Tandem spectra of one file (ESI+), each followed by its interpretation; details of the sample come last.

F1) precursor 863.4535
51.994 1
54.989 1
65.039 1 C5H5+
87.870 1
114.055 1
216.000 2
225.931 1
307.151 2 C15H24NaO5+
321.165 2
345.940 1
349.160 3
363.174 1 C27H23O+
365.156 4 C17H26NaO7+
393.151 4 C18H26NaO8+
393.239 4 C24H34NaO3+
394.242 1
395.219 11 C23H32NaO4+
396.222 2
407.847 1
421.138 1
425.229 2 C24H34NaO5+
521.286 6 C30H42NaO6+
691.409 2
693.396 14
694.398 6
737.386 15
738.391 7
819.454 2
853.457 1
863.454 100 C47H68NaO13+ (precursor)
C47H68NaO13+; most likely C47H68O13 as [M+Na]+. No structure assigned. Another ion of the same compound would help confirm this. Confidence 0.92. Retention 1230 s.

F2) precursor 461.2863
127.036 27 C4H8NaO3+
357.239 70 C21H34NaO3+
461.286 100 C25H42NaO6+ (precursor)
C25H42NaO6+; most likely C25H42O6 as [M+Na]+. No structure assigned. Class: Prenol lipids. Confidence 0.98. Retention 1203 s.

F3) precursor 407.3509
57.070 17 C4H9+
69.069 5 C5H9+
71.085 50 C5H11+
81.069 9 C6H9+
83.085 5 C6H11+
85.101 4 C6H13+
93.069 9 C7H9+
95.049 5 C6H7O+
95.085 9 C7H11+
97.101 6 C7H13+
99.080 13 C6H11O+
107.085 9 C8H11+
109.101 9 C8H13+
113.096 5 C7H13O+
119.085 6 C9H11+
121.101 11 C9H13+
125.096 7 C8H13O+
133.101 7 C10H13+
135.116 9 C10H15+
137.096 7 C9H13O+
139.112 7 C9H15O+
145.101 5 C11H13+
147.116 7 C11H15+
149.132 5 C11H17+
151.111 19 C10H15O+
161.132 8 C12H17+
165.127 11 C11H17O+
179.142 9 C12H19O+
186.221 10
221.153 8 C14H21O2+
249.220 6 C17H29O+
259.206 6
277.215 100 C18H29O2+
278.219 8
295.226 94 C18H31O3+
296.229 7
Tentative composition C26H47O3+. Confidence 0.56. Retention 1245 s.

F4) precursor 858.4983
85.064 19 C5H9O+
95.085 18 C7H11+
105.069 19 C8H9+
111.080 18 C7H11O+
119.084 15 C9H11+
121.065 26 C8H9O+
127.075 16 C7H11O2+
131.085 24 C10H11+
133.101 33 C10H13+
139.075 57 C8H11O2+
143.084 16
145.100 21 C11H13+
147.115 14
149.096 38 C10H13O+
151.074 17 C9H11O2+
151.110 14
157.100 21 C12H13+
159.116 15 C12H15+
161.095 24
165.091 31 C10H13O2+
167.105 24
169.084 14
169.121 18
173.131 14
177.090 36 C11H13O2+
183.100 16
187.110 14
191.105 23
195.101 100 C11H15O3+
209.116 20 C12H17O3+
213.112 71 C11H17O4+
229.121 17 C15H17O2+
239.141 21
241.157 16
257.152 29 C17H21O2+
335.147 29 C18H23O6+
C47H72NO13+; most likely C47H68O13 as [M+NH4]+. No structure assigned. Confidence 0.98. Retention 1231 s.

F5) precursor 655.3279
111.044 5 C6H7O2+
129.054 15 C6H9O3+
143.070 3 C7H11O3+
147.065 6 C6H11O4+
161.080 4 C7H13O4+
183.101 3 C10H15O3+
201.112 10 C10H17O4+
215.127 31 C11H19O4+
216.131 3
241.105 4 C10H18NaO5+
255.158 2 C14H23O4+
273.169 18 C14H25O5+
274.172 3
295.151 4 C14H24NaO5+
383.167 52 C17H28NaO8+
384.170 10
437.213 25 C21H34NaO8+
438.217 6
441.208 49 C20H34NaO9+
442.211 11
495.255 19 C24H40NaO9+
496.259 5
583.270 4 C27H44NaO12+
655.328 100 C31H52NaO13+ (precursor)
C31H52NaO13+; most likely C31H52O13 as [M+Na]+. No structure assigned. Confidence 0.93. Retention 1094 s.

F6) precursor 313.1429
91.054 100 C7H7+
149.023 47 C8H5O3+
253.158 5
295.167 4
295.204 4
The ion is C19H21O4+. Class: Benzene and substituted derivatives. Confidence 1.00. Retention 1151 s.

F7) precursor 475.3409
81.069 39 C6H9+
93.069 37 C7H9+
95.085 36 C7H11+
105.069 18 C8H9+
107.085 44 C8H11+
109.101 100 C8H13+
119.085 43 C9H11+
121.101 51 C9H13+
123.116 83 C9H15+
125.095 28 C8H13O+
127.111 40 C8H15O+
133.101 48 C10H13+
135.116 32 C10H15+
145.100 46 C11H13+
147.116 31 C11H15+
149.132 24 C11H17+
155.069 29 C8H11O3+
159.116 40 C12H15+
163.110 28 C11H15O+
171.116 49 C13H15+
173.132 43 C13H17+
175.147 34 C13H19+
187.147 32 C14H19+
193.137 23
197.130 22
199.148 29 C15H19+
201.126 21 C14H17O+
213.163 36 C16H21+
223.132 93 C13H19O3+
244.764 18
249.147 26
261.148 24 C16H21O3+
263.163 28 C16H23O3+
275.163 33 C17H23O3+
277.179 79 C17H25O3+
457.329 35 C29H45O4+
The ion is C29H47O5+. Confidence 0.98. Retention 1187 s.

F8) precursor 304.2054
186.128 100 C13H16N+
304.206 33 C22H26N+ (precursor)
The ion is C22H26N+. Confidence 0.97. Retention 1261 s.

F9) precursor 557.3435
297.145 11 C17H22NaO3+
301.213 7 C18H30NaO2+
313.119 5
315.158 5 C19H23O4+
319.223 23 C18H32NaO3+
333.170 4
357.164 10
407.292 6 C26H40NaO2+
425.301 7 C26H42NaO3+
435.323 35 C28H44NaO2+
451.317 18 C28H44NaO3+
453.333 100 C28H46NaO3+
469.328 46 C28H46NaO4+
479.312 38 C29H44NaO4+
497.322 83 C29H46NaO5+
515.333 5 C29H48NaO6+
539.331 17
557.344 77 C31H50NaO7+ (precursor)
C31H50NaO7+; most likely C31H50O7 as [M+Na]+. No structure assigned. Confidence 0.99. Retention 1248 s.

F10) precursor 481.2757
147.065 1 C6H11O4+
201.112 2 C10H17O4+
223.094 3 C10H16NaO4+
281.172 4 C14H26NaO4+
313.237 3 C18H33O4+
335.219 3 C18H32NaO4+
353.229 3 C18H34NaO5+
369.151 24 C16H26NaO8+
370.155 3
481.276 100 C24H42NaO8+ (precursor)
C24H42NaO8+; most likely C24H42O8 as [M+Na]+. No structure assigned. Confidence 1.00. Retention 1170 s.

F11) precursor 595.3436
141.015 1 C4H6NaO4+
155.067 1 C6H12NaO3+
185.042 1 C6H10NaO5+
345.152 1 C14H26NaO8+
389.178 1 C16H30NaO9+
537.338 14 C28H50NaO8+
538.342 4
595.344 100 C30H52NaO10+ (precursor)
C30H52NaO10+; most likely C30H52O10 as [M+Na]+. No structure assigned. Confidence 0.98. Retention 1129 s.
Chance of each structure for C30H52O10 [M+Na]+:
CCCCCCCCc1ccc(OCCOCCOCCOCCOCCOCCOCCOCC(=O)O)cc1 34%
CC(C)(C)CC(C)(C)c1ccc(OCCOCCOCCOCCOCCOCCOCCOCC(=O)O)cc1 (in silico) 10%
not listed 56%

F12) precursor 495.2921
129.054 2 C6H9O3+
183.063 1 C7H12NaO4+
215.128 6 C11H19O4+
237.110 3 C11H18NaO4+
281.172 4 C14H26NaO4+
313.237 3 C18H33O4+
335.220 3 C20H31O4+
383.167 26 C17H28NaO8+
384.172 2
495.292 100 C25H44NaO8+ (precursor)
C25H44NaO8+; most likely C25H44O8 as [M+Na]+. No structure assigned. Confidence 1.00. Retention 1233 s.

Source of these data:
Source given for the study: environmental samples
MS platform: Q Exactive
Preparation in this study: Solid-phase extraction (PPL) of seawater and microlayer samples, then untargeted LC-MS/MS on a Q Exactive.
Setting: seaspray mesocosm
Extract: solid-phase extraction (PPL)
Material: dissolved organic matter
Project: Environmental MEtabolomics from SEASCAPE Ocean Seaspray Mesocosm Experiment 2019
